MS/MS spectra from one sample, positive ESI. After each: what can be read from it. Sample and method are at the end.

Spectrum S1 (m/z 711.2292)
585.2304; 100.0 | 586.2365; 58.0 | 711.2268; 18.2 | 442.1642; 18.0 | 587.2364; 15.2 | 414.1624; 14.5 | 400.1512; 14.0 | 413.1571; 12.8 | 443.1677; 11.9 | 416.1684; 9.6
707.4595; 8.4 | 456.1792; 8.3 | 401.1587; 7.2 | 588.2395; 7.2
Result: No confident match or formula. Observed at 470 s.

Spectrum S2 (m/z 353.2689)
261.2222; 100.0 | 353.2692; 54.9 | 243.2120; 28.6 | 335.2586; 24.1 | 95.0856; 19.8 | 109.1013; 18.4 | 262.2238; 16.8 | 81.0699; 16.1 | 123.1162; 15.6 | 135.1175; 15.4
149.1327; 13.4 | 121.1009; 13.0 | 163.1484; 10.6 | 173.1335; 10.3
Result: Likely formula C21H36O4 ([M+H]+, ion C21H37O4+). Likely class: Fatty Acyls. Observed at 484 s.
Fragment ions: 353.2692 precursor; 335.2586 C21H35O3+ (H2O lost); 261.2222 C18H29O+ (C3H8O3 lost); 163.1484 C12H19+ (C9H18O4 lost); 149.1327 C11H17+; 135.1175 C10H15+; 123.1162 C9H15+; 121.1009 C9H13+; 109.1013 C8H13+; 95.0856 C7H11+; 81.0699 C6H9+

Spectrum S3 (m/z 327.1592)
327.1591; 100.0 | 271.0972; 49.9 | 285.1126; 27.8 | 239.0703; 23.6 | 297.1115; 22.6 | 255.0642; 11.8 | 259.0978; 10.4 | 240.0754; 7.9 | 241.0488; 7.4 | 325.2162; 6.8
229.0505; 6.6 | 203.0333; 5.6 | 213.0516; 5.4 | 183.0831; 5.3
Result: Likely formula C20H22O4 ([M+H]+, ion C20H23O4+). Observed at 486 s.
Fragment ions: 327.1591 precursor; 297.1115 C18H17O4+ (C2H6 lost); 285.1126 C17H17O4+ (C3H6 lost); 271.0972 C16H15O4+ (C4H8 lost); 255.0642 C15H11O4+ (C5H12 lost); 241.0488 C14H9O4+ (C6H14 lost); 239.0703 C15H11O3+ (C5H12O lost); 203.0333 C11H7O4+ (C9H16 lost)
Ranked candidates for C20H22O4 [M+H]+: 29% Dentatin, C=CC(C)(C)c1c2c(c(OC)c3ccc(=O)oc13)C=CC(C)(C)O2; 17% C=CC(C)(C)c1c(OC)c2c(c3ccc(=O)oc13)OC(C)(C)C=C2; 54% none of these

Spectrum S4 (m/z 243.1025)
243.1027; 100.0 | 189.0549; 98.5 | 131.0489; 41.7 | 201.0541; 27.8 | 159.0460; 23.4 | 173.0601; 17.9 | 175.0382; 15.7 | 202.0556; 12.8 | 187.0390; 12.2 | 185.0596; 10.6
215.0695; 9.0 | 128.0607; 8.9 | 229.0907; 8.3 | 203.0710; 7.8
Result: Ion formula C15H15O3+; adduct and structure open. Likely class: Coumarins and derivatives. Observed at 490 s.
Fragment ions: 243.1027 precursor; 215.0695 C13H11O3+ (C2H4 lost); 203.0710 C12H11O3+ (C3H4 lost); 201.0541 C12H9O3+ (C3H6 lost); 189.0549 C11H9O3+ (C4H6 lost); 187.0390 C11H7O3+ (C4H8 lost); 185.0596 C12H9O2+ (C3H6O lost); 175.0382 C10H7O3+ (C5H8 lost); 173.0601 C11H9O2+ (C4H6O lost); 131.0489 C9H7O+ (C6H8O2 lost)

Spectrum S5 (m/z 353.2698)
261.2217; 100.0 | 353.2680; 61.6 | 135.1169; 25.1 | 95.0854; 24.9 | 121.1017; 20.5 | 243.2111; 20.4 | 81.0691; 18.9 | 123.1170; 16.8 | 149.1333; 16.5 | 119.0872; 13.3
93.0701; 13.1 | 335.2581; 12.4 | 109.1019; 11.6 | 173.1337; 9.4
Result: Lipid MG 18:3 (C21H36O4, [M+H]+); chains and positions are not fixed. Observed at 490 s.
Fragment ions: 353.2680 precursor; 335.2581 C21H35O3+ (H2O lost); 261.2217 C18H29O+ (C3H8O3 lost); 243.2111 C18H27+ (C3H10O4 lost); 149.1333 C11H17+; 135.1169 C10H15+; 123.1170 C9H15+; 121.1017 C9H13+; 109.1019 C8H13+; 95.0854 C7H11+; 93.0701 C7H9+; 81.0691 C6H9+

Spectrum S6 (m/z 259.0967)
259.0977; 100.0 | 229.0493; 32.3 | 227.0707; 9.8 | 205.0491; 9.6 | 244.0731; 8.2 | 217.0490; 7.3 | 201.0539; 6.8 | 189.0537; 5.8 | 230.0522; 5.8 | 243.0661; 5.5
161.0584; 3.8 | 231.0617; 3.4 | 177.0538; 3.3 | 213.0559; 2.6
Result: Ion formula C15H15O4+; adduct and structure open. Likely class: Coumarins and derivatives. Observed at 497 s.
Fragment ions: 259.0977 precursor; 244.0731 C14H12O4+•; 243.0661 C14H11O4+ (CH4 lost); 229.0493 C13H9O4+ (C2H6 lost); 227.0707 C14H11O3+ (CH4O lost); 217.0490 C12H9O4+ (C3H6 lost); 205.0491 C11H9O4+ (C4H6 lost); 201.0539 C12H9O3+ (C3H6O lost); 189.0537 C11H9O3+ (C4H6O lost); 177.0538 C10H9O3+ (C5H6O lost)

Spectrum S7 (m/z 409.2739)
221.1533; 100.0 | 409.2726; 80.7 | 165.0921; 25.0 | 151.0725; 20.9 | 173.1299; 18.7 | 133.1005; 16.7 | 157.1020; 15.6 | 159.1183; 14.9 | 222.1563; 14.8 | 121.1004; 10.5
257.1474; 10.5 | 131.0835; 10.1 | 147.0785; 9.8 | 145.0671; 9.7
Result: Ion formula C27H37O3+; adduct and structure open. Observed at 503 s.
Fragment ions: 409.2726 precursor; 221.1533 C14H21O2+ (C13H16O lost); 157.1020 C12H13+; 133.1005 C10H13+; 121.1004 C9H13+

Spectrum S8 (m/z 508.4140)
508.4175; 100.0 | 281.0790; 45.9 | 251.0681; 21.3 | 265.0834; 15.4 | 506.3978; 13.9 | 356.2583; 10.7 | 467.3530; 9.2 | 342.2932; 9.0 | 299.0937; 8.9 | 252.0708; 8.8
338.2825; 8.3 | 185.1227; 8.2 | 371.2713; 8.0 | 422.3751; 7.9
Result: Unassigned. Observed at 516 s.

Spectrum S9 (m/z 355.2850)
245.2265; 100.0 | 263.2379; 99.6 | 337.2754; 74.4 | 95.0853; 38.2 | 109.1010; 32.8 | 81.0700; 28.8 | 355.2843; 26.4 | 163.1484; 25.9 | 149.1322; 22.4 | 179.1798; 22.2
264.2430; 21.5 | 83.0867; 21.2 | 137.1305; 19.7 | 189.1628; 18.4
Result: [M+H]+ of MG 18:2, C21H38O4; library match, given at the level the spectrum supports. The chain is known only by its carbons and double bonds. Class: monoacylglycerol. Observed at 519 s.
Fragment ions: 355.2843 precursor; 263.2379 C18H31O+ (C3H8O3 lost); 245.2265 C18H29+ (C3H10O4 lost); 189.1628 C14H21+ (C7H18O4 lost); 179.1798 C13H23+ (C8H16O4 lost); 163.1484 C12H19+ (C9H20O4 lost); 149.1322 C11H17+; 109.1010 C8H13+; 95.0853 C7H11+; 81.0700 C6H9+

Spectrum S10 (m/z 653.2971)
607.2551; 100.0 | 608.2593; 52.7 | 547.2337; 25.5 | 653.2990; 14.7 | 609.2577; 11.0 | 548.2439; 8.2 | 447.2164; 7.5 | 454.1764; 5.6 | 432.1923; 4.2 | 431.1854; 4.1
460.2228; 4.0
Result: Likely formula C37H40N4O7 ([M+H]+, ion C37H41N4O7+). Likely class: Tetrapyrroles and derivatives. Observed at 524 s.
Fragment ions: 653.2990 precursor; 607.2551 C35H35N4O6+ (C2H6O lost); 548.2439 C35H34NO5+ (C2H7N3O2 lost); 547.2337 C33H31N4O4+ (C4H10O3 lost); 460.2228 C27H30N3O4+ (C10H11NO3 lost); 454.1764 C27H24N3O4+ (C10H17NO3 lost); 432.1923 C25H26N3O4+

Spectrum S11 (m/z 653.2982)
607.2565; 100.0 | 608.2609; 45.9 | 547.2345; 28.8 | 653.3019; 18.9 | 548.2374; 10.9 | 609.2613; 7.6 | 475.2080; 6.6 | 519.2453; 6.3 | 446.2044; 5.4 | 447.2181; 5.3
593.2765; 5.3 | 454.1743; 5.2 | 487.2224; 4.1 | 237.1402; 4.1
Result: Likely formula C37H40N4O7 ([M+H]+, ion C37H41N4O7+). Likely class: Tetrapyrroles and derivatives. Observed at 525 s.
Fragment ions: 653.3019 precursor; 607.2565 C35H35N4O6+ (C2H6O lost); 593.2765 C35H37N4O5+ (C2H4O2 lost); 547.2345 C33H31N4O4+ (C4H10O3 lost); 487.2224 C29H31N2O5+ (C8H10N2O2 lost); 454.1743 C27H24N3O4+ (C10H17NO3 lost)

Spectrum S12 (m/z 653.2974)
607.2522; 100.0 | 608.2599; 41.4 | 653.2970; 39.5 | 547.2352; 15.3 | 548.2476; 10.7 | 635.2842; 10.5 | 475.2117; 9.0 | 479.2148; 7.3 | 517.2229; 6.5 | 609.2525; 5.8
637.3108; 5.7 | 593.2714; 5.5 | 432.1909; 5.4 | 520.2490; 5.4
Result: Ion formula C37H41N4O7+; adduct and structure open. Likely class: Tetrapyrroles and derivatives. Observed at 526 s.
Fragment ions: 653.2970 precursor; 635.2842 C37H39N4O6+ (H2O lost); 608.2599 C35H36N4O6+•; 607.2522 C35H35N4O6+ (C2H6O lost); 547.2352 C33H31N4O4+ (C4H10O3 lost); 520.2490 C34H34NO4+ (C3H7N3O3 lost); 479.2148 C27H31N2O6+ (C10H10N2O lost); 432.1909 C25H26N3O4+

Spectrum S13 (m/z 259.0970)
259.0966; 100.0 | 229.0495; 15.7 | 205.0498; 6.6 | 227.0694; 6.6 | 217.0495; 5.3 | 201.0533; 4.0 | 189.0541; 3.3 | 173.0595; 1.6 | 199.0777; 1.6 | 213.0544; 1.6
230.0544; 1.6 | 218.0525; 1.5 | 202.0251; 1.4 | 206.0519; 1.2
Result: Ion formula C15H15O4+; adduct and structure open. Likely class: Coumarins and derivatives. Observed at 528 s.
Fragment ions: 259.0966 precursor; 229.0495 C13H9O4+ (C2H6 lost); 227.0694 C14H11O3+ (CH4O lost); 217.0495 C12H9O4+ (C3H6 lost); 213.0544 C13H9O3+ (C2H6O lost); 205.0498 C11H9O4+ (C4H6 lost); 189.0541 C11H9O3+ (C4H6O lost); 173.0595 C11H9O2+ (C4H6O2 lost)

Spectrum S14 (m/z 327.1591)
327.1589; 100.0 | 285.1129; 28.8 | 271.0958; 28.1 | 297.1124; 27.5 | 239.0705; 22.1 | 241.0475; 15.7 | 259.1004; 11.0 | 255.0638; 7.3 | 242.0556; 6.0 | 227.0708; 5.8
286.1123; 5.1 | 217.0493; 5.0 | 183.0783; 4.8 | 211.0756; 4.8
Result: Likely formula C20H22O4 ([M+H]+, ion C20H23O4+). Observed at 528 s.
Fragment ions: 327.1589 precursor; 297.1124 C18H17O4+ (C2H6 lost); 285.1129 C17H17O4+ (C3H6 lost); 271.0958 C16H15O4+ (C4H8 lost); 255.0638 C15H11O4+ (C5H12 lost); 239.0705 C15H11O3+ (C5H12O lost); 227.0708 C14H11O3+ (C6H12O lost); 217.0493 C12H9O4+ (C8H14 lost); 211.0756 C14H11O2+ (C6H12O2 lost)
Ranked candidates for C20H22O4 [M+H]+: 29% Dentatin, C=CC(C)(C)c1c2c(c(OC)c3ccc(=O)oc13)C=CC(C)(C)O2; 17% C=CC(C)(C)c1c(OC)c2c(c3ccc(=O)oc13)OC(C)(C)C=C2; 54% none of these

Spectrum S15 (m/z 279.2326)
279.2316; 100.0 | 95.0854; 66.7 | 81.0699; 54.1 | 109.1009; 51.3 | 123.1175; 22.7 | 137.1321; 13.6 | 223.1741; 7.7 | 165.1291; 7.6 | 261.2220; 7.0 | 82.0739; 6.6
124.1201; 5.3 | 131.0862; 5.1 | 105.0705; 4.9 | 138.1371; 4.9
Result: Ion formula C18H31O2+; adduct and structure open. Likely class: Fatty Acyls. Observed at 532 s.
Fragment ions: 279.2316 precursor; 261.2220 C18H29O+ (H2O lost); 137.1321 C10H17+ (C8H14O2 lost); 131.0862 C10H11+ (C8H20O2 lost); 123.1175 C9H15+ (C9H16O2 lost); 109.1009 C8H13+ (C10H18O2 lost); 105.0705 C8H9+ (C10H22O2 lost); 95.0854 C7H11+ (C11H20O2 lost); 81.0699 C6H9+ (C12H22O2 lost)

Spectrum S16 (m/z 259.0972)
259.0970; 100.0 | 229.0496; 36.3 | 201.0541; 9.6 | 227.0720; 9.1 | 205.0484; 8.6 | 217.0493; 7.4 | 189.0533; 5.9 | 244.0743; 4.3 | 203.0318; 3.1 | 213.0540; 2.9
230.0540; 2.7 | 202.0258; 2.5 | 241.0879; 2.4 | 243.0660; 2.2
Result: Likely formula C15H14O4 ([M+H]+, ion C15H15O4+). Likely class: Coumarins and derivatives. Observed at 532 s.
Fragment ions: 259.0970 precursor; 243.0660 C14H11O4+ (CH4 lost); 229.0496 C13H9O4+ (C2H6 lost); 217.0493 C12H9O4+ (C3H6 lost); 213.0540 C13H9O3+ (C2H6O lost); 205.0484 C11H9O4+ (C4H6 lost); 201.0541 C12H9O3+ (C3H6O lost)
Ranked candidates for C15H14O4 [M+H]+: 24% Xanthoxyletin, COc1c2c(cc3oc(=O)ccc13)OC(C)(C)C=C2; 7% 5-Methoxyseselin, COc1cc2c(c3oc(=O)ccc13)C=CC(C)(C)O2; 69% none of these

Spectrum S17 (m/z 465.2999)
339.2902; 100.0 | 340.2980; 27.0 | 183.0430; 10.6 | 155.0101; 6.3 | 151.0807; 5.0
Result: Likely formula C23H45O7P ([M+H]+, ion C23H46O7P+). Likely class: Glycerophospholipids. Observed at 536 s.
Fragment ions: 339.2902 C21H39O3+ (C2H7O4P lost); 155.0101 C3H8O5P+
Ranked candidates for C23H45O7P [M+H]+: 48% CCCCCCCCC=CCCCCCCCC(=O)OCC(O)COP(=O)(O)OCC; 19% CCCCCCCCC=CCCCCCCCC(=O)OCC(O)COP(=O)(OC)OC; 33% none of these

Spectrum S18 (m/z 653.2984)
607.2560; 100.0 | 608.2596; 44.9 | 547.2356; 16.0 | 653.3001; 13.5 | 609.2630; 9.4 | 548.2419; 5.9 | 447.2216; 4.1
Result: Likely formula C37H40N4O7 ([M+H]+, ion C37H41N4O7+). Likely class: Tetrapyrroles and derivatives. Observed at 549 s.
Fragment ions: 653.3001 precursor; 607.2560 C35H35N4O6+ (C2H6O lost); 547.2356 C33H31N4O4+ (C4H10O3 lost); 447.2216 C22H31N4O6+

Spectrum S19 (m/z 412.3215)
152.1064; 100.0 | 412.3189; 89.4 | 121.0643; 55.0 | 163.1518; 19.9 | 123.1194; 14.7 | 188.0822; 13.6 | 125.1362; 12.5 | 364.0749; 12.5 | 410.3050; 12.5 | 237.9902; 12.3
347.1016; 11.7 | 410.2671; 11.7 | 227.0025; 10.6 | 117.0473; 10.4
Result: Ion formula C27H42NO2+; adduct and structure open. Observed at 550 s.
Fragment ions: 412.3189 precursor; 188.0822 C12H12O2+•; 152.1064 C9H14NO+; 121.0643 C8H9O+

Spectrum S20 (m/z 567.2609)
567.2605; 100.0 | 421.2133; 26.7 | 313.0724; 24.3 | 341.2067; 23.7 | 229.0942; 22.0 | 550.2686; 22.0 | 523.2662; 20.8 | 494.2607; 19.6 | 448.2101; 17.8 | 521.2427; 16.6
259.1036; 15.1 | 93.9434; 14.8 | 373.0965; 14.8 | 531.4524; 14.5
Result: No confident match or formula. Observed at 550 s.

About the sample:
Source: Citrus sinensis
Mass spectrometer: maXis 4G
Preparation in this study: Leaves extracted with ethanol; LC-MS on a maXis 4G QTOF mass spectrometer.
Sample metadata: method: maXis 4G LC-MS; extract: ethanol; material: leaf
Title: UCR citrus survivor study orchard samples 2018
